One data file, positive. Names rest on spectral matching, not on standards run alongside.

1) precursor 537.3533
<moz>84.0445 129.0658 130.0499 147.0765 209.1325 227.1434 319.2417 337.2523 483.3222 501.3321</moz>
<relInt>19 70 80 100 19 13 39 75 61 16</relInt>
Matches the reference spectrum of Gln-CA. Formula C29H48N2O7, ion [M+H]+, structure C1CC2C3C(O)CC4CC(O)CCC4(C)C3CC(O)C2(C)C1C(C)CCC(=O)NC(CCC(N)=O)C(=O)O. The spectrum does not separate it from Gln-aMCA (CC(CCC(=O)NC(CCC(N)=O)C(=O)O)C1CCC2C3C(O)C(O)C4CC(O)CCC4(C)C3CCC12C). RT 4.3 min.
Peak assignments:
- 84.0445: C4H6NO+
- 129.0658: C5H9N2O2+
- 130.0499: C5H8NO3+
- 147.0765: C5H11N2O3+
- 209.1325: C16H17+
- 227.1434: C16H19O+
- 483.3222: C29H43N2O4+ (3 H2O lost)
- 501.3321: C29H45N2O5+ (2 H2O lost)

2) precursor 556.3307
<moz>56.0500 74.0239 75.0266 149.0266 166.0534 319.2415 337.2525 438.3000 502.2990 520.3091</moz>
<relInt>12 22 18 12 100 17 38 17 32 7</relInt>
Ion C29H50NO7S+, likely [M+H]+ of C29H49NO7S; structure open. RT 4.3 min.
Chance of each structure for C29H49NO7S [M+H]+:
- 17% CC(CCC(=O)NC(CCS(C)=O)C(=O)O)C1CCC2C3C(O)CC4CC(O)CCC4(C)C3CC(O)C12C (in silico)
- 4% CC(CCC(=O)NC(CCS(C)=O)C(=O)O)C1CCC2C3C(O)C(O)C4CC(O)CCC4(C)C3CCC12C (in silico)
- 79% something else
Peak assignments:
- 56.0500: C3H6N+
- 74.0239: C2H4NO2+
- 75.0266: C3H7S+
- 149.0266: C5H9O3S+
- 166.0534: C5H12NO3S+
- 438.3000: C28H40NO3+
- 502.2990: C29H44NO4S+ (3 H2O lost)
- 520.3091: C29H46NO5S+ (2 H2O lost)

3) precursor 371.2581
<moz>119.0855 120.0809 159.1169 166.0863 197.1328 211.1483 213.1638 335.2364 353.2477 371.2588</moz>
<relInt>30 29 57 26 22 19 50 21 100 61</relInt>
Precursor ion composition C24H35O3+; no structure assigned. RT 4.3 min.
Peak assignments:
- 119.0855: C9H11+
- 159.1169: C12H15+
- 197.1328: C15H17+
- 211.1483: C16H19+
- 213.1638: C16H21+
- 335.2364: C24H31O+ (2 H2O lost)
- 353.2477: C24H33O2+ (H2O lost)
- 371.2588: C24H35O3+ precursor

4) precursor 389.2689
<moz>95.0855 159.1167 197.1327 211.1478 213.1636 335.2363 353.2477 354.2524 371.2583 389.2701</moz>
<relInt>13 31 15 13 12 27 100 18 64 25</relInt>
Ion formula C24H37O4+; adduct and structure open. Likely class: Steroids and steroid derivatives. RT 4.3 min.
Peak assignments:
- 95.0855: C7H11+
- 159.1167: C12H15+
- 197.1327: C15H17+
- 211.1478: C16H19+
- 213.1636: C16H21+
- 335.2363: C24H31O+ (3 H2O lost)
- 353.2477: C24H33O2+ (2 H2O lost)
- 371.2583: C24H35O3+ (H2O lost)
- 389.2701: C24H37O4+ precursor

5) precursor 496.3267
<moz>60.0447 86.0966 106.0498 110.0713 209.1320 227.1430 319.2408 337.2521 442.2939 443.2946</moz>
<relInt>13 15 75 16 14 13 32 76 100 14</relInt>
Level 3: C27H45NO7 | [M+H]+ | Ser-CA or isomer | OC1CCC2(C)C(C1)CC(O)C1C2CC(O)C2(C)C(C(C)CCC(=O)NC(CO)C(=O)O)CCC12. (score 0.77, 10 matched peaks). RT 4.4 min.
Peak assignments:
- 60.0447: C2H6NO+
- 106.0498: C3H8NO3+
- 209.1320: C16H17+
- 227.1430: C16H19O+
- 337.2521: C24H33O+
- 442.2939: C27H40NO4+ (3 H2O lost)

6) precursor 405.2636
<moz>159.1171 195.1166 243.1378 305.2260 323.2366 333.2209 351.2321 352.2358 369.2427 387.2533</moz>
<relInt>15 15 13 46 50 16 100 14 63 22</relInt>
3a-7,12-diketo-cholanic-acid, C24H36O5, [M+H]+, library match (level 2). SMILES CC(CCC(=O)O)C1CCC2C3C(=O)CC4CC(O)CCC4(C)C3CC(=O)C12C. RT 4.4 min.
Peak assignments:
- 159.1171: C12H15+
- 195.1166: C15H15+
- 243.1378: C16H19O2+
- 305.2260: C23H29+
- 323.2366: C23H31O+ (CH6O4 lost)
- 333.2209: C24H29O+ (H8O4 lost)
- 351.2321: C24H31O2+ (3 H2O lost)
- 369.2427: C24H33O3+ (2 H2O lost)
- 387.2533: C24H35O4+ (H2O lost)

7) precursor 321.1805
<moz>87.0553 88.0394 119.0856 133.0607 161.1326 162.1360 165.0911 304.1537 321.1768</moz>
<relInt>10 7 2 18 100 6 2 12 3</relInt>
Ion formula C17H25N2O4+; adduct and structure open. RT 4.4 min.
Peak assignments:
- 87.0553: C3H7N2O+
- 88.0394: C3H6NO2+
- 133.0607: C4H9N2O3+
- 161.1326: C12H17+
- 304.1537: C17H22NO4+ (NH3 lost)

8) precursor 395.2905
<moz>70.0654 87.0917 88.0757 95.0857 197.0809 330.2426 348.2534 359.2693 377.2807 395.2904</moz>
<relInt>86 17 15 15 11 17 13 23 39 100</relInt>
Ion C22H39N2O4+, likely [M+H]+ of C22H38N2O4; structure open. RT 4.4 min.
Peak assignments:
- 70.0654: C4H8N+
- 87.0917: C4H11N2+
- 88.0757: C4H10NO+
- 95.0857: C7H11+
- 197.0809: C10H13O4+
- 330.2426: C21H32NO2+ (CH7NO2 lost)
- 348.2534: C21H34NO3+ (CH5NO lost)
- 359.2693: C22H35N2O2+ (2 H2O lost)
- 377.2807: C22H37N2O3+ (H2O lost)
- 395.2904: C22H39N2O4+ precursor

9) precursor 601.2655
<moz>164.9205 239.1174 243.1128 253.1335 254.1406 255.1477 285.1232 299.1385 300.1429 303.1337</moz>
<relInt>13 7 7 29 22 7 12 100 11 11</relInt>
Ion formula C33H37N4O7+; adduct and structure open. Likely class: Tetrapyrroles and derivatives. RT 4.4 min.
Peak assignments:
- 239.1174: C15H15N2O+
- 243.1128: C14H15N2O2+
- 253.1335: C16H17N2O+
- 254.1406: C16H18N2O+•
- 285.1232: C16H17N2O3+
- 299.1385: C17H19N2O3+
- 303.1337: C16H19N2O4+

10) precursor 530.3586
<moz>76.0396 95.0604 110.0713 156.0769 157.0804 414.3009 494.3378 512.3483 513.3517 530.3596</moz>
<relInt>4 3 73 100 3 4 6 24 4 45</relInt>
His-CDCA, C30H47N3O5, [M+H]+, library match (level 2). SMILES CC(CCC(=O)NC(Cc1c[nH]cn1)C(=O)O)C1CCC2C3C(O)CC4CC(O)CCC4(C)C3CCC12C Alternative with the same formula: His-HDCA (CC(CCC(=O)NC(Cc1c[nH]cn1)C(=O)O)C1CCC2C3CC(O)C4CC(O)CCC4(C)C3CCC12C). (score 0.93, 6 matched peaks). RT 4.4 min.
Peak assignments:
- 95.0604: C5H7N2+
- 110.0713: C5H8N3+
- 156.0769: C6H10N3O2+
- 494.3378: C30H44N3O3+ (2 H2O lost)
- 512.3483: C30H46N3O4+ (H2O lost)
- 530.3596: C30H48N3O5+ precursor

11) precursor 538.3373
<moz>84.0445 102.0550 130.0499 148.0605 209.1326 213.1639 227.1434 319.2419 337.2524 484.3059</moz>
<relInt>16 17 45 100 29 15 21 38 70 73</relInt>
[M+H]+ of Glu-CA (C29H47NO8); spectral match. CC(CCC(=O)NC(CCC(=O)O)C(=O)O)C1CCC2C3C(O)CC4CC(O)CCC4(C)C3CC(O)C12C. RT 4.4 min.
Peak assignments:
- 84.0445: C4H6NO+
- 102.0550: C4H8NO2+
- 130.0499: C5H8NO3+
- 148.0605: C5H10NO4+
- 209.1326: C16H17+
- 213.1639: C16H21+
- 227.1434: C16H19O+
- 484.3059: C29H42NO5+ (3 H2O lost)

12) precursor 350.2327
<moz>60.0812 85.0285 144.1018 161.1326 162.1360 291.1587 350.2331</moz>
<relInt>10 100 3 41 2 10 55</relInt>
Ion formula C20H32NO4+; adduct and structure open. RT 4.4 min.
Peak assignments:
- 60.0812: C3H10N+
- 85.0285: C4H5O2+
- 161.1326: C12H17+
- 291.1587: C17H23O4+ (C3H9N lost)
- 350.2331: C20H32NO4+ precursor

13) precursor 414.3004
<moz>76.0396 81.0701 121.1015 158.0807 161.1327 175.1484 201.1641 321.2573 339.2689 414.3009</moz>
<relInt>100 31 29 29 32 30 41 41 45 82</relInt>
Ion formula C26H40NO3+; adduct and structure open. RT 4.4 min.
Peak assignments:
- 76.0396: C2H6NO2+
- 81.0701: C6H9+
- 121.1015: C9H13+
- 158.0807: C7H12NO3+
- 161.1327: C12H17+
- 175.1484: C13H19+
- 201.1641: C15H21+
- 321.2573: C24H33+ (C2H7NO3 lost)
- 339.2689: C24H35O+ (C2H5NO2 lost)
- 414.3009: C26H40NO3+ precursor

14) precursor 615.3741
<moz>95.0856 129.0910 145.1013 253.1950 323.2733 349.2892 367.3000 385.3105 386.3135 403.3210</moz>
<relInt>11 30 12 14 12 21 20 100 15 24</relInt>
Ion C32H55O11+, likely [M+H]+ of C32H54O11; structure open. Likely class: Steroids and steroid derivatives. RT 4.4 min.
Peak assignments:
- 95.0856: C7H11+
- 129.0910: C7H13O2+
- 145.1013: C11H13+
- 253.1950: C19H25+
- 323.2733: C24H35+
- 385.3105: C26H41O2+
- 403.3210: C26H43O3+

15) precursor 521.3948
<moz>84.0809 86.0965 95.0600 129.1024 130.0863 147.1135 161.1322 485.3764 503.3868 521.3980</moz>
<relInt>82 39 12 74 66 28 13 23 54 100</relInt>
Ion C30H53N2O5+, likely [M+H]+ of C30H52N2O5; structure open. RT 4.4 min.
Peak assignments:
- 84.0809: C5H10N+
- 86.0965: C5H12N+
- 95.0600: C5H7N2+
- 129.1024: C6H13N2O+
- 130.0863: C6H12NO2+
- 147.1135: C6H15N2O2+
- 161.1322: C12H17+
- 521.3980: C30H53N2O5+ precursor

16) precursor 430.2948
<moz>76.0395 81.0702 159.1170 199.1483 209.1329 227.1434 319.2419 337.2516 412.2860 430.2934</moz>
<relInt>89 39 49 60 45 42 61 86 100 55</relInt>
Ion formula C26H40NO4+; adduct and structure open. RT 4.4 min.
Peak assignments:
- 76.0395: C2H6NO2+
- 81.0702: C6H9+
- 159.1170: C12H15+
- 199.1483: C15H19+
- 209.1329: C16H17+
- 227.1434: C16H19O+
- 319.2419: C24H31+
- 337.2516: C24H33O+ (C2H7NO3 lost)
- 412.2860: C26H38NO3+ (H2O lost)
- 430.2934: C26H40NO4+ precursor

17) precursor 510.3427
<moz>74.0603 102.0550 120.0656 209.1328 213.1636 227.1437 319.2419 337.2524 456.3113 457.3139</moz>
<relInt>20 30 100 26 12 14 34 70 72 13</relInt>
Neutral formula C28H47NO7 ([M+H]+); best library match Thr-CA, SMILES CC(O)C(NC(=O)CCC(C)C1CCC2C3C(O)CC4CC(O)CCC4(C)C3CC(O)C12C)C(=O)O. RT 4.5 min.
Peak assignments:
- 102.0550: C4H8NO2+
- 120.0656: C4H10NO3+
- 209.1328: C16H17+
- 213.1636: C16H21+
- 227.1437: C16H19O+
- 456.3113: C28H42NO4+ (3 H2O lost)

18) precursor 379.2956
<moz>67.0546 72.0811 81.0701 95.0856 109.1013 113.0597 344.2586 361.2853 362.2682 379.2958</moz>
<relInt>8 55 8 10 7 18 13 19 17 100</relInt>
Ion C22H39N2O3+, likely [M+H]+ of C22H38N2O3; structure open. RT 4.5 min.
Peak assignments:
- 67.0546: C5H7+
- 72.0811: C4H10N+
- 81.0701: C6H9+
- 95.0856: C7H11+
- 109.1013: C8H13+
- 113.0597: C6H9O2+
- 344.2586: C22H34NO2+ (H2O + NH3 lost)
- 361.2853: C22H37N2O2+ (H2O lost)
- 362.2682: C22H36NO3+ (NH3 lost)
- 379.2958: C22H39N2O3+ precursor

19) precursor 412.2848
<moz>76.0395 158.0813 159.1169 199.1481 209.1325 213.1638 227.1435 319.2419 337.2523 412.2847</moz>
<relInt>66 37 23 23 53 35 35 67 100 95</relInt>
Ion formula C26H38NO3+; adduct and structure open. Co-elutes with scan 16, which gives this ion as a fragment: possibly formed in the source. RT 4.5 min.
Peak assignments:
- 76.0395: C2H6NO2+
- 158.0813: C7H12NO3+
- 159.1169: C12H15+
- 199.1481: C15H19+
- 209.1325: C16H17+
- 213.1638: C16H21+
- 227.1435: C16H19O+
- 319.2419: C24H31+ (C2H7NO3 lost)
- 337.2523: C24H33O+ (C2H5NO2 lost)
- 412.2847: C26H38NO3+ precursor

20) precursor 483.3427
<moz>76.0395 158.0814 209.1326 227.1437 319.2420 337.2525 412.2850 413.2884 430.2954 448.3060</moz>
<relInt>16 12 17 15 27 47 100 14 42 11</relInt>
glycocholic acid, C26H43NO6, [M+NH4]+, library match (level 2). SMILES CC(CCC(=O)NCC(=O)O)C1CCC2C3C(O)CC4CC(O)CCC4(C)C3CC(O)C12C. RT 4.5 min.
Peak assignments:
- 76.0395: C2H6NO2+
- 158.0814: C7H12NO3+
- 209.1326: C16H17+
- 227.1437: C16H19O+
- 319.2420: C24H31+
- 337.2525: C24H33O+
- 412.2850: C26H38NO3+ (H9NO3 lost)
- 430.2954: C26H40NO4+ (2 H2O + NH3 lost)

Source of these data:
Organism or sample type: Homo sapiens
Instrument: Q Exactive
Preparation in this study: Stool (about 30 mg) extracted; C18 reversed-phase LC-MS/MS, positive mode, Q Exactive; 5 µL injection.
Sample: method: C18 reversed-phase, positive mode, Q Exactive; material: feces; clinical group: inflammatory bowel disease
Dataset: SEED - Hyperbaric
MassIVE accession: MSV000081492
